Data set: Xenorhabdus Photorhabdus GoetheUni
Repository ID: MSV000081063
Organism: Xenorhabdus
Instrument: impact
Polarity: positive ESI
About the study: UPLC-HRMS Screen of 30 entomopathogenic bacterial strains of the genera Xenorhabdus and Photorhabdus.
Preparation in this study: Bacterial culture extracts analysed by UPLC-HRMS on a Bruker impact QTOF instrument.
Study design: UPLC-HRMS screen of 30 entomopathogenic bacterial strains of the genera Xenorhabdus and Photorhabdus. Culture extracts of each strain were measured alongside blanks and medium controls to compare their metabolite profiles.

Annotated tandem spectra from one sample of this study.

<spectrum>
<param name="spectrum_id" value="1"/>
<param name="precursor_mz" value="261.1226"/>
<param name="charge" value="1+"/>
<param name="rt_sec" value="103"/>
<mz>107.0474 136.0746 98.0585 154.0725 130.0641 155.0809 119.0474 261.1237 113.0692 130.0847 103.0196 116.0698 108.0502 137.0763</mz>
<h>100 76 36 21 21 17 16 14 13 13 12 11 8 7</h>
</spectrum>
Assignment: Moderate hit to cyclo(tyrosyl-prolyl), C12CCCN1C(=O)C(Cc1ccc(O)cc1)NC2=O; C14H16N2O3 as [M+H]+. The formula is firmer than the structure. Compound class: Organic acids and derivatives / Carboxylic acids and derivatives.
Peaks:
  98.0585: C5H8NO+ loss of C9H9NO2
  107.0474: C7H7O+ loss of C7H10N2O2
  113.0692: C5H9N2O+ loss of C9H8O2
  119.0474: C8H7O+ loss of C6H10N2O2
  136.0746: C8H10NO+ loss of C6H7NO2
  155.0809: C7H11N2O2+ loss of C7H6O
  261.1237: precursor

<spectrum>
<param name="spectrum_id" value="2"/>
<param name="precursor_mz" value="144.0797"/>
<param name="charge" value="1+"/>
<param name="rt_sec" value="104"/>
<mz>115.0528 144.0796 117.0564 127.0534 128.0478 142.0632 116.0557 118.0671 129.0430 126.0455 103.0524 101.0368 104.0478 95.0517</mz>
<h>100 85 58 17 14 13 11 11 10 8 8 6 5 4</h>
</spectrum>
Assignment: Ion formula C10H10N+; adduct and structure open. Class: Indoles and derivatives.
Peaks:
  101.0368: C8H5+ loss of C2H5N
  103.0524: C8H7+ loss of C2H3N
  104.0478: C7H6N+ loss of C3H4
  115.0528: C9H7+ loss of CH3N
  127.0534: C10H7+ loss of NH3
  128.0478: C9H6N+ loss of CH4
  144.0796: precursor

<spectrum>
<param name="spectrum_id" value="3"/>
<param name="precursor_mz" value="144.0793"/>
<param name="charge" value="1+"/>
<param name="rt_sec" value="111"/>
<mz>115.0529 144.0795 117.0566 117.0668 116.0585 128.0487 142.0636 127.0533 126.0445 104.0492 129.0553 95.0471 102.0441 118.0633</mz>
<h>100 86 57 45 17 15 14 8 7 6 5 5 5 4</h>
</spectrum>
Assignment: Ion formula C10H10N+; adduct and structure open. Class: Indoles and derivatives.
Peaks:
  104.0492: C7H6N+ loss of C3H4
  115.0529: C9H7+ loss of CH3N
  118.0633: C8H8N+ loss of C2H2
  127.0533: C10H7+ loss of NH3
  128.0487: C9H6N+ loss of CH4
  144.0795: precursor

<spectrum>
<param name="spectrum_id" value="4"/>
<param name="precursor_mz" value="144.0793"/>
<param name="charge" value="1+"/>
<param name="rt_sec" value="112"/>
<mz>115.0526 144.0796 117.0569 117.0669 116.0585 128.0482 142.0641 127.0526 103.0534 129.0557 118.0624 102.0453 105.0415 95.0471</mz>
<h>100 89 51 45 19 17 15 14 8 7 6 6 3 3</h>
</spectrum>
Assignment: Ion formula C10H10N+; adduct and structure open. Class: Indoles and derivatives.
Peaks:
  103.0534: C8H7+ loss of C2H3N
  115.0526: C9H7+ loss of CH3N
  117.0669: C9H9+ loss of HCN
  127.0526: C10H7+ loss of NH3
  128.0482: C9H6N+ loss of CH4
  144.0796: precursor

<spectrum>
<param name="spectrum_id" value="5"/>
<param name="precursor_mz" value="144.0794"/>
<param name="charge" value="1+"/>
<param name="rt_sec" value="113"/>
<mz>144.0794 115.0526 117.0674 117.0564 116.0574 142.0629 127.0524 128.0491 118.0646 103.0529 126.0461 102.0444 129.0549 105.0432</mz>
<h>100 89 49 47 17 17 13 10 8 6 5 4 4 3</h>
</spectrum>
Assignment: Ion formula C10H10N+; adduct and structure open. Class: Indoles and derivatives.
Peaks:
  103.0529: C8H7+ loss of C2H3N
  115.0526: C9H7+ loss of CH3N
  117.0674: C9H9+ loss of HCN
  118.0646: C8H8N+ loss of C2H2
  127.0524: C10H7+ loss of NH3
  128.0491: C9H6N+ loss of CH4
  144.0794: precursor

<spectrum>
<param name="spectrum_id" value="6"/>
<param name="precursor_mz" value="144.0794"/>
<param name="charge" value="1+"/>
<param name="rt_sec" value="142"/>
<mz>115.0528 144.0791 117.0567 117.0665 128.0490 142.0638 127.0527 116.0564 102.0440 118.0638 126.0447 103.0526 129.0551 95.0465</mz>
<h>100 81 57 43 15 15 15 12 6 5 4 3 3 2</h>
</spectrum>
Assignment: Ion formula C10H10N+; adduct and structure open. Class: Indoles and derivatives.
Peaks:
  115.0528: C9H7+ loss of CH3N
  118.0638: C8H8N+ loss of C2H2
  127.0527: C10H7+ loss of NH3
  128.0490: C9H6N+ loss of CH4
  144.0791: precursor

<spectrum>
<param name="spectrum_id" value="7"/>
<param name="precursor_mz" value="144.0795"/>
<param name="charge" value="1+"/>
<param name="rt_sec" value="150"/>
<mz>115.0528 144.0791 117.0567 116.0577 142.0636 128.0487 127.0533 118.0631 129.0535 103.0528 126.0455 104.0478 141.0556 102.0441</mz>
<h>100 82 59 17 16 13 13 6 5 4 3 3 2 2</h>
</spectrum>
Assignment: Ion formula C10H10N+; adduct and structure open. Class: Indoles and derivatives.
Peaks:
  115.0528: C9H7+ loss of CH3N
  118.0631: C8H8N+ loss of C2H2
  127.0533: C10H7+ loss of NH3
  128.0487: C9H6N+ loss of CH4
  144.0791: precursor

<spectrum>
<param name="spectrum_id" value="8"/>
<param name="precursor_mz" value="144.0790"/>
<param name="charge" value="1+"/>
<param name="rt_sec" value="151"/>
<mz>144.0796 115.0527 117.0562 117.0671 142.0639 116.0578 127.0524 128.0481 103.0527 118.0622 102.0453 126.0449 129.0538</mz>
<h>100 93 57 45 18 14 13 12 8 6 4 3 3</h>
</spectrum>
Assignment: Ion formula C10H10N+; adduct and structure open. Class: Indoles and derivatives.
Peaks:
  103.0527: C8H7+ loss of C2H3N
  115.0527: C9H7+ loss of CH3N
  117.0671: C9H9+ loss of HCN
  127.0524: C10H7+ loss of NH3
  128.0481: C9H6N+ loss of CH4
  144.0796: precursor

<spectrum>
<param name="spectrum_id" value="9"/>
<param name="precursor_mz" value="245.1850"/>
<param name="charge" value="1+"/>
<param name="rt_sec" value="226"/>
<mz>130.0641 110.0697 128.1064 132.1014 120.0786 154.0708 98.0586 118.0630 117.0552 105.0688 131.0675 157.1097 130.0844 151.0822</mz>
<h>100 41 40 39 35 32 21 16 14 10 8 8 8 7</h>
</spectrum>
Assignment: Likely formula C12H24N2O3 ([M+H]+, ion C12H25N2O3+).
Peaks:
  98.0586: C5H8NO+ loss of C7H17NO2
  105.0688: C8H9+ loss of C4H16N2O3
  117.0552: C5H9O3+ loss of C7H16N2
  118.0630: C8H8N+ loss of C4H17NO3
  120.0786: C8H10N+ loss of C4H15NO3
  128.1064: C7H14NO+ loss of C5H11NO2
  130.0641: C9H8N+ loss of C3H17NO3
  130.0844: C6H12NO2+ loss of C6H13NO
  132.1014: C6H14NO2+ loss of C6H11NO

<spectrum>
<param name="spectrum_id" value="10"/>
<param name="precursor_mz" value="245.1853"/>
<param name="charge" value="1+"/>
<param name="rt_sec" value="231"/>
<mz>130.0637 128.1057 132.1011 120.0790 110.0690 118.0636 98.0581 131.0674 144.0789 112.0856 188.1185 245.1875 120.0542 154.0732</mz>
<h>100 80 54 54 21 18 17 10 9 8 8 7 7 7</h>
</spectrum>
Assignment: Likely formula C12H24N2O3 ([M+H]+, ion C12H25N2O3+).
Peaks:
  98.0581: C5H8NO+ loss of C7H17NO2
  118.0636: C8H8N+ loss of C4H17NO3
  120.0790: C8H10N+ loss of C4H15NO3
  128.1057: C7H14NO+ loss of C5H11NO2
  130.0637: C9H8N+ loss of C3H17NO3
  132.1011: C6H14NO2+ loss of C6H11NO

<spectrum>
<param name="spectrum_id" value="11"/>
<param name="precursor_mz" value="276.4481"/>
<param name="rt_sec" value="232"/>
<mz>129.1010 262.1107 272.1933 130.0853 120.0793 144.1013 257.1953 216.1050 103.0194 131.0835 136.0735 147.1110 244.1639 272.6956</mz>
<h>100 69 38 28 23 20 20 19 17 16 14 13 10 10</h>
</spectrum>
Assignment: Unknown.

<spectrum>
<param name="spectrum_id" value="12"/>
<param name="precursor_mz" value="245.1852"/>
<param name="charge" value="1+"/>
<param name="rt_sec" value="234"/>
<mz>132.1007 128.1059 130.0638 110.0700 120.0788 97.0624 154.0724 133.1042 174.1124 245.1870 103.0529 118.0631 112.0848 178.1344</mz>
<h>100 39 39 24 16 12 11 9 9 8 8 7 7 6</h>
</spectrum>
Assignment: Likely formula C12H24N2O3 ([M+H]+, ion C12H25N2O3+).
Peaks:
  97.0624: C6H9O+ loss of C6H16N2O2
  103.0529: C8H7+ loss of C4H18N2O3
  118.0631: C8H8N+ loss of C4H17NO3
  120.0788: C8H10N+ loss of C4H15NO3
  128.1059: C7H14NO+ loss of C5H11NO2
  130.0638: C9H8N+ loss of C3H17NO3
  132.1007: C6H14NO2+ loss of C6H11NO
  174.1124: C8H16NO3+ loss of C4H9N

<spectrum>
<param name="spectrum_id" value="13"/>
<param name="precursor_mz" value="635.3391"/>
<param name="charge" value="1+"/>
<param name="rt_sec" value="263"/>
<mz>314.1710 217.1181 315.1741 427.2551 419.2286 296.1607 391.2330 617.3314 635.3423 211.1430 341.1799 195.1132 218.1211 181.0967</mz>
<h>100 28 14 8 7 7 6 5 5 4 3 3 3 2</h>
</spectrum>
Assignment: Likely formula C30H46N6O9 ([M+H]+, ion C30H47N6O9+). Class: Polypeptides.
Ranked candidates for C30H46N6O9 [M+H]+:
  CC(C)CC(NC(=O)C1CCCN1C(=O)C1CCC(=O)N1)C(=O)N1CCCC1C(=O)N1CCCC1C(=O)NC(C(=O)O)C(C)O (in silico) (0.13)
  CCC(C)C(NC(=O)C1CCCN1C(=O)C1CCC(=O)N1)C(=O)N1CCCC1C(=O)N1CCCC1C(=O)NC(C(=O)O)C(C)O (in silico) (0.03)
  something else (0.84)
Peaks:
  419.2286: C21H31N4O5+

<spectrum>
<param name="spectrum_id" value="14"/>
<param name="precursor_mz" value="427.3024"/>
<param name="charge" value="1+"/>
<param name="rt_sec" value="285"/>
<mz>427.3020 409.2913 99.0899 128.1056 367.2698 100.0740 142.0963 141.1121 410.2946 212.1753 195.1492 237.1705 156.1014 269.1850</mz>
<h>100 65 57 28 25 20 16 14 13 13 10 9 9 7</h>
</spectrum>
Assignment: C20H38N6O4, [M+H]+: leupeptin or an isomer (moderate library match). CC(=O)NC(CC(C)C)C(=O)NC(CC(C)C)C(=O)NC(C=O)CCCN=C(N)N. Belongs to Organic acids and derivatives / Carboxylic acids and derivatives.
Peaks:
  99.0899: C5H11N2+
  100.0740: C5H10NO+
  128.1056: C7H14NO+
  141.1121: C6H13N4+
  142.0963: C6H12N3O+
  156.1014: C8H14NO2+
  195.1492: C11H19N2O+
  237.1705: C12H21N4O+ loss of C8H18N2O3
  367.2698: C19H35N4O3+ loss of CH4N2O
  409.2913: C20H37N6O3+ loss of H2O
  427.3020: precursor

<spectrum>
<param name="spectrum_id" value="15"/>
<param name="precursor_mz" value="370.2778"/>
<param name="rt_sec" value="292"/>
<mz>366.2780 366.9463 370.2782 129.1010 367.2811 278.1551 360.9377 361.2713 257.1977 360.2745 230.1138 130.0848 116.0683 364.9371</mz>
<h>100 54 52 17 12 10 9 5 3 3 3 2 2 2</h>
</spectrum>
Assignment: No confident match or formula.

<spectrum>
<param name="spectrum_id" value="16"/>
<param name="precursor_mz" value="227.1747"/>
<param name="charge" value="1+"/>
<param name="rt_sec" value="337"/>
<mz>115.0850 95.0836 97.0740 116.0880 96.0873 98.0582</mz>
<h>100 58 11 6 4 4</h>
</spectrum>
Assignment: Likely formula C12H22N2O2 ([M+H]+, ion C12H23N2O2+). Class: Carboxylic acids and derivatives.
Ranked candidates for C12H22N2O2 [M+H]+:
  CCC(C)CCC(=O)NC1CCCNC1=O (in silico) (0.13)
  CCCCCCC(=O)NC1CCCNC1=O (in silico) (0.03)
  something else (0.84)
Peaks:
  95.0836: C7H11+ loss of C5H12N2O2
  97.0740: C5H9N2+ loss of C7H14O2
  115.0850: C5H11N2O+ loss of C7H12O

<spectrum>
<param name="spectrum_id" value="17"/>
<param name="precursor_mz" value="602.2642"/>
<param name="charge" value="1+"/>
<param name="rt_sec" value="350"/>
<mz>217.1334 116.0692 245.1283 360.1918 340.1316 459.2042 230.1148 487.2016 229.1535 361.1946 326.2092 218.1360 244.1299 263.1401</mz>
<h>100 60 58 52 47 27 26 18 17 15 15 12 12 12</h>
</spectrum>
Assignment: Likely formula C29H39N5O7S ([M+H]+, ion C29H40N5O7S+). Class: Polypeptides.
Ranked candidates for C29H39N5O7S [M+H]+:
  CSCCC(NC(=O)C1CCC(=O)N1)C(=O)N1CCCC1C(=O)NC(Cc1ccccc1)C(=O)N1CCCC1C(=O)O (in silico) (0.21)
  something else (0.79)
Peaks:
  116.0692: C5H10NO2+
  229.1535: C11H21N2O3+
  230.1148: C14H16NO2+
  244.1299: C15H18NO2+

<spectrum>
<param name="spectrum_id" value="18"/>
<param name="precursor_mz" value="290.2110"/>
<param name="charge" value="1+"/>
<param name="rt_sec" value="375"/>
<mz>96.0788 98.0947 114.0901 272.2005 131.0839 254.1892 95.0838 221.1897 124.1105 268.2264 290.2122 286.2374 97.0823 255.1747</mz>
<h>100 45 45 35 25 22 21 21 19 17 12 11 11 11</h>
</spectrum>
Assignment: Likely formula C18H27NO2 ([M+H]+, ion C18H28NO2+).
Peaks:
  95.0838: C7H11+ loss of C11H17NO2
  96.0788: C6H10N+ loss of C12H18O2
  98.0947: C6H12N+ loss of C12H16O2
  114.0901: C6H12NO+ loss of C12H16O
  124.1105: C8H14N+ loss of C10H14O2
  131.0839: C10H11+ loss of C8H17NO2
  221.1897: C15H25O+ loss of C3H3NO
  254.1892: C18H24N+ loss of 2 H2O
  255.1747: C18H23O+ loss of H2O + NH3
  272.2005: C18H26NO+ loss of H2O

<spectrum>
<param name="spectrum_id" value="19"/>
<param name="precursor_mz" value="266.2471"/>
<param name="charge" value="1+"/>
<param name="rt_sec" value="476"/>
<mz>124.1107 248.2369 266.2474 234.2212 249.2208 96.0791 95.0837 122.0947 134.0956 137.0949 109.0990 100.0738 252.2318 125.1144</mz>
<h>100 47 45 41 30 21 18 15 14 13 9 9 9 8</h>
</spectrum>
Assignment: Ion formula C17H32NO+; adduct and structure open.
Peaks:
  95.0837: C7H11+ loss of C10H21NO
  96.0791: C6H10N+ loss of C11H22O
  100.0738: C5H10NO+ loss of C12H22
  109.0990: C8H13+ loss of C9H19NO
  122.0947: C8H12N+ loss of C9H20O
  124.1107: C8H14N+ loss of C9H18O
  134.0956: C9H12N+ loss of C8H20O
  137.0949: C9H13O+ loss of C8H19N
  234.2212: C16H28N+ loss of CH4O
  248.2369: C17H30N+ loss of H2O
  249.2208: C17H29O+ loss of NH3
  252.2318: C16H30NO+ loss of CH2
  266.2474: precursor

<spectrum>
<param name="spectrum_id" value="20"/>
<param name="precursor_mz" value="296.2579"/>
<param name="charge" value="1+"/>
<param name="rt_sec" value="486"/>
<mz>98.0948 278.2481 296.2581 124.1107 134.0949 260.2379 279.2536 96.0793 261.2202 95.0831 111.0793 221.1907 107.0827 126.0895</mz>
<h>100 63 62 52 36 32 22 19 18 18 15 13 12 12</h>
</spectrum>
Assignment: Likely formula C18H33NO2 ([M+H]+, ion C18H34NO2+).
Peaks:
  95.0831: C7H11+
  96.0793: C6H10N+
  98.0948: C6H12N+ loss of C12H22O2
  107.0827: C8H11+ loss of C10H23NO2
  111.0793: C7H11O+ loss of C11H23NO
  124.1107: C8H14N+ loss of C10H20O2
  126.0895: C7H12NO+ loss of C11H22O
  134.0949: C9H12N+ loss of C9H22O2
  261.2202: C18H29O+ loss of H2O + NH3
  278.2481: C18H32NO+ loss of H2O
  296.2581: precursor

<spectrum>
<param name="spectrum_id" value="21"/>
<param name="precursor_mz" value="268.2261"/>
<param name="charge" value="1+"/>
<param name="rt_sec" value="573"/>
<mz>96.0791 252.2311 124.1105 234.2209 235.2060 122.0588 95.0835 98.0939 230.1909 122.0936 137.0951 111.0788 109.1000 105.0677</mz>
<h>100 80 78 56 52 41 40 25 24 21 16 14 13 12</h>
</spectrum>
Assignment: Ion formula C16H30NO2+; adduct and structure open.
Peaks:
  95.0835: C7H11+ loss of C9H19NO2
  96.0791: C6H10N+ loss of C10H20O2
  98.0939: C6H12N+ loss of C10H18O2
  105.0677: C8H9+ loss of C8H21NO2
  109.1000: C8H13+ loss of C8H17NO2
  111.0788: C7H11O+ loss of C9H19NO
  122.0588: C7H8NO+ loss of C9H22O
  122.0936: C8H12N+ loss of C8H18O2
  124.1105: C8H14N+ loss of C8H16O2
  137.0951: C9H13O+ loss of C7H17NO

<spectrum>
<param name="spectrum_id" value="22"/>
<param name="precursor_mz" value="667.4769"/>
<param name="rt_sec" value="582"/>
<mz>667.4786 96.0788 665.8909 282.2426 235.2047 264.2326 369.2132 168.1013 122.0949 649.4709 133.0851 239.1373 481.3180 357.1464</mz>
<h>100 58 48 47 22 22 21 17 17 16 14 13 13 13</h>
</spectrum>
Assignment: Unknown.

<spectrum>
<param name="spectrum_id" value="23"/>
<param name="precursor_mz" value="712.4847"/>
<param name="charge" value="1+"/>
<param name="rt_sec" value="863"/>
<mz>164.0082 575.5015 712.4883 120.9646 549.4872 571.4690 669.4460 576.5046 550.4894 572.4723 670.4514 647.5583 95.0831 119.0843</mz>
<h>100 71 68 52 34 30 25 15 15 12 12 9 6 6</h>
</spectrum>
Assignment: Likely formula C37H72NO8P ([M+Na]+, ion C37H72NNaO8P+). Class: Glycerophospholipids.
Peaks:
  119.0843: C9H11+
  549.4872: C35H65O4+ loss of C2H7NNaO4P
  571.4690: C35H64NaO4+ loss of C2H8NO4P
  575.5015: C35H68NaO4+ loss of C2H4NO4P
  669.4460: C35H67NaO8P+ loss of C2H5N
  712.4883: precursor
